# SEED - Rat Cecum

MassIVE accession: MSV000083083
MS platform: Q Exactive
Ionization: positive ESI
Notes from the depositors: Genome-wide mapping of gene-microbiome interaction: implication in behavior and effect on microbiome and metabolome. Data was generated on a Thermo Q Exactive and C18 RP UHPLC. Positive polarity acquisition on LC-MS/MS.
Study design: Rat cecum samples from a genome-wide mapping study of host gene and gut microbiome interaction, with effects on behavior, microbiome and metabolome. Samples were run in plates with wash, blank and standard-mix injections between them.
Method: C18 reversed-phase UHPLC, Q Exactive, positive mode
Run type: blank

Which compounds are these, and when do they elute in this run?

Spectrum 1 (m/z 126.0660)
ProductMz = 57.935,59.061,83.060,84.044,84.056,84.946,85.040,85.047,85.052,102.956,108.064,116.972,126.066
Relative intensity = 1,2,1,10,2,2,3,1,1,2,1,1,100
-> Ion C5H8N3O+, likely [M+H]+ of C5H7N3O; structure open. Eluted at 9.4 min.
Peak assignments: 59.061 C2H7N2+ (C3HNO lost); 83.060 C4H7N2+ (HNCO lost); 84.044 C4H6NO+ (CH2N2 lost); 84.056 C3H6N3+ (C2H2O lost); 85.040 C3H5N2O+ (C2H3N lost); 126.066 precursor
Structure candidates for C5H7N3O [M+H]+, most likely first: 2-amino-4-hydroxy-6-methylpyrimidine, Cc1cc(O)nc(N)n1: 48%; none of these: 52%

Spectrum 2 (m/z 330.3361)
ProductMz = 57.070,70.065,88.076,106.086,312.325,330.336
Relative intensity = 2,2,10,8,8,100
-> Composition C20H44NO2+; not identified further. Eluted at 6.5 min.
Peak assignments: 57.070 C4H9+; 70.065 C4H8N+; 88.076 C4H10NO+; 106.086 C4H12NO2+; 312.325 C20H42NO+ (H2O lost); 330.336 precursor
Structure candidates for C20H43NO2 [M+H]+, most likely first: 2-[hexadecyl(2-hydroxyethyl)amino]ethanol, CCCCCCCCCCCCCCCCN(CCO)CCO: 26%; none of these: 74%

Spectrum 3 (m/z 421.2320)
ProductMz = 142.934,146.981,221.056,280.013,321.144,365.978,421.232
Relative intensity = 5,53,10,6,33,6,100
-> Ion C18H39NaO7P+, likely [M+Na]+ of C18H39O7P; structure open. Likely class: Organic phosphoric acids and derivatives. Eluted at 6.5 min.
Peak assignments: 146.981 C2H5NaO4P+; 221.056 C6H15NaO5P+; 321.144 C12H27NaO6P+ (C6H12O lost); 421.232 precursor
Structure candidates for C18H39O7P [M+Na]+, most likely first: Tri(butoxyethyl)phosphate, CCCCOCCOP(=O)(OCCOCCCC)OCCOCCCC: 17%; none of these: 83%

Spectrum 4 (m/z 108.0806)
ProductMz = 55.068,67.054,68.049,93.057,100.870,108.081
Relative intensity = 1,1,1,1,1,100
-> Composition C7H10N+; not identified further. Eluted at 9.5 min.
Peak assignments: 67.054 C5H7+ (C2H3N lost); 68.049 C4H6N+ (C3H4 lost); 93.057 C6H7N+•; 108.081 precursor

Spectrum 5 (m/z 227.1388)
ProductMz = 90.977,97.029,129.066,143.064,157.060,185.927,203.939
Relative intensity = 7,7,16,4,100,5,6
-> Ion C11H19N2O3+, likely [M+H]+ of C11H18N2O3; structure open. Likely class: Azolidines. Eluted at 0.2 min.
Peak assignments: 97.029 C5H5O2+ (C6H14N2O lost); 129.066 C5H9N2O2+ (C6H10O lost); 157.060 C6H9N2O3+ (C5H10 lost)
Structure candidates for C11H18N2O3 [M+H]+, most likely first: pentobarbital, CCCC(C)C1(CC)C(=O)NC(=O)NC1=O: 30%; 5-ethyl-5-pentan-3-yl-1,3-diazinane-2,4,6-trione, CCC(CC)C1(CC)C(=O)NC(=O)NC1=O: 7%; Amobarbital, CCC1(CCC(C)C)C(=O)N=C(O)NC1=O: 4%; 5-ethyl-5-(2-methylbutan-2-yl)-1,3-diazinane-2,4,6-trione, CCC(C)(C)C1(CC)C(=O)NC(=O)NC1=O: 3%; none of these: 56%

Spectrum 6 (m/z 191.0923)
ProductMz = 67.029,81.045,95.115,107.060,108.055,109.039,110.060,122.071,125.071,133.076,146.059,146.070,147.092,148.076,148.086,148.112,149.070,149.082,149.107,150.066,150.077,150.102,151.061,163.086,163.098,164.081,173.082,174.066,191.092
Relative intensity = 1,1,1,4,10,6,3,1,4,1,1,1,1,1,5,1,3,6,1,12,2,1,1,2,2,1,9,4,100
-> Composition C9H11N4O+; not identified further. Eluted at 11.7 min.
Peak assignments: 67.029 C3H3N2+ (C6H8N2O lost); 81.045 C4H5N2+ (C5H6N2O lost); 107.060 C6H7N2+ (C3H4N2O lost); 108.055 C5H6N3+ (C4H5NO lost); 109.039 C5H5N2O+ (C4H6N2 lost); 122.071 C6H8N3+ (C3H3NO lost); 125.071 C6H9N2O+ (C3H2N2 lost); 133.076 C8H9N2+ (CH2N2O lost); 146.070 C8H8N3+ (CH3NO lost); 148.086 C8H10N3+ (HNCO lost); 149.070 C8H9N2O+ (CH2N2 lost); 149.082 C7H9N4+ (C2H2O lost); 150.066 C7H8N3O+ (C2H3N lost); 151.061 C6H7N4O+ (C3H4 lost); 163.098 C8H11N4+ (CO lost); 164.081 C8H10N3O+ (HCN lost); 173.082 C9H9N4+ (H2O lost); 174.066 C9H8N3O+ (NH3 lost); 191.092 precursor

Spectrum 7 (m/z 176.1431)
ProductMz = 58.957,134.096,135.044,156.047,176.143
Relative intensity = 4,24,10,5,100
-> Composition C12H18N+; not identified further. Eluted at 4.5 min.
Peak assignments: 134.096 C9H12N+ (C3H6 lost); 176.143 precursor

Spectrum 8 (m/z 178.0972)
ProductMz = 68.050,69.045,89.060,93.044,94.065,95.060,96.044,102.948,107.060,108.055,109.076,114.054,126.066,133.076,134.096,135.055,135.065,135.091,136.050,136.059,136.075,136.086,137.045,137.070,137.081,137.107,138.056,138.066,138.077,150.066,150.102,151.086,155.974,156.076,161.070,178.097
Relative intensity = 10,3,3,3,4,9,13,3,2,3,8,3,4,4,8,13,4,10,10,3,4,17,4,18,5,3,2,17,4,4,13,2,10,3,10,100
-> Composition C9H12N3O+; not identified further. Eluted at 11.7 min.
Peak assignments: 68.050 C4H6N+ (C5H6N2O lost); 69.045 C3H5N2+ (C6H7NO lost); 93.044 C5H5N2+ (C4H7NO lost); 94.065 C6H8N+ (C3H4N2O lost); 95.060 C5H7N2+ (C4H5NO lost); 96.044 C5H6NO+ (C4H6N2 lost); 107.060 C6H7N2+ (C3H5NO lost); 108.055 C5H6N3+ (C4H6O lost); 109.076 C6H9N2+ (C3H3NO lost); 126.066 C5H8N3O+ (C4H4 lost); 133.076 C8H9N2+ (CH3NO lost); 135.055 C7H7N2O+ (C2H5N lost); 135.091 C8H11N2+ (HNCO lost); 136.050 C6H6N3O+ (C3H6 lost); 136.075 C8H10NO+ (CH2N2 lost); 136.086 C7H10N3+ (C2H2O lost); 137.070 C7H9N2O+ (C2H3N lost); 138.066 C6H8N3O+ (C3H4 lost); 150.066 C7H8N3O+ (C2H4 lost); 150.102 C8H12N3+ (CO lost); 151.086 C8H11N2O+ (HCN lost); 161.070 C9H9N2O+ (NH3 lost); 178.097 precursor

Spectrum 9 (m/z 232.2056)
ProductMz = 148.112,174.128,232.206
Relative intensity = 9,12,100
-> Composition C16H26N+; not identified further. Eluted at 8.4 min.
Peak assignments: 148.112 C10H14N+ (C6H12 lost); 174.128 C12H16N+ (C4H10 lost); 232.206 precursor

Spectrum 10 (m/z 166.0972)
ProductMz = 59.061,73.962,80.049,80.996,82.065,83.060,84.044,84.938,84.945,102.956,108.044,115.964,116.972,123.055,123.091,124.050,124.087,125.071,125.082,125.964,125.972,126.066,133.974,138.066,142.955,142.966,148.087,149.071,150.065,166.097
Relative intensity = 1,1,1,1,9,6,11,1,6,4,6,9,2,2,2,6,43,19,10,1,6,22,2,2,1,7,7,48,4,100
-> Composition C8H12N3O+; not identified further. Eluted at 11.7 min.
Peak assignments: 82.065 C5H8N+ (C3H4N2O lost); 83.060 C4H7N2+ (C4H5NO lost); 84.044 C4H6NO+ (C4H6N2 lost); 108.044 C6H6NO+ (C2H6N2 lost); 123.091 C7H11N2+ (HNCO lost); 124.050 C5H6N3O+ (C3H6 lost); 124.087 C6H10N3+ (C2H2O lost); 125.071 C6H9N2O+ (C2H3N lost); 126.066 C5H8N3O+ (C3H4 lost); 138.066 C6H8N3O+ (C2H4 lost); 148.087 C8H10N3+ (H2O lost); 149.071 C8H9N2O+ (NH3 lost); 166.097 precursor

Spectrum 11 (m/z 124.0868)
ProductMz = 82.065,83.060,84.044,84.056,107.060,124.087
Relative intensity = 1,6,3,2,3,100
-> Composition C6H10N3+; not identified further. Eluted at 9.2 min.
Peak assignments: 82.065 C5H8N+ (CH2N2 lost); 83.060 C4H7N2+ (C2H3N lost); 84.056 C3H6N3+ (C3H4 lost); 107.060 C6H7N2+ (NH3 lost); 124.087 precursor

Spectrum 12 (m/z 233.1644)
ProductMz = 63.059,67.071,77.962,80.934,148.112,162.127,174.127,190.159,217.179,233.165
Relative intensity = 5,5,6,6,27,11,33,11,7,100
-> Composition C14H21N2O+; not identified further. Eluted at 8.8 min.
Peak assignments: 148.112 C10H14N+ (C4H7NO lost); 162.127 C11H16N+ (C3H5NO lost); 174.127 C12H16N+ (C2H5NO lost); 190.159 C13H20N+ (HNCO lost); 233.165 precursor

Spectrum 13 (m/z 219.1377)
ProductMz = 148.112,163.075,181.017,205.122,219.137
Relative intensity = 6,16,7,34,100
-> Composition C14H19O2+; not identified further. Eluted at 5.0 min.
Peak assignments: 163.075 C10H11O2+ (C4H8 lost); 205.122 C13H17O2+ (CH2 lost); 219.137 precursor
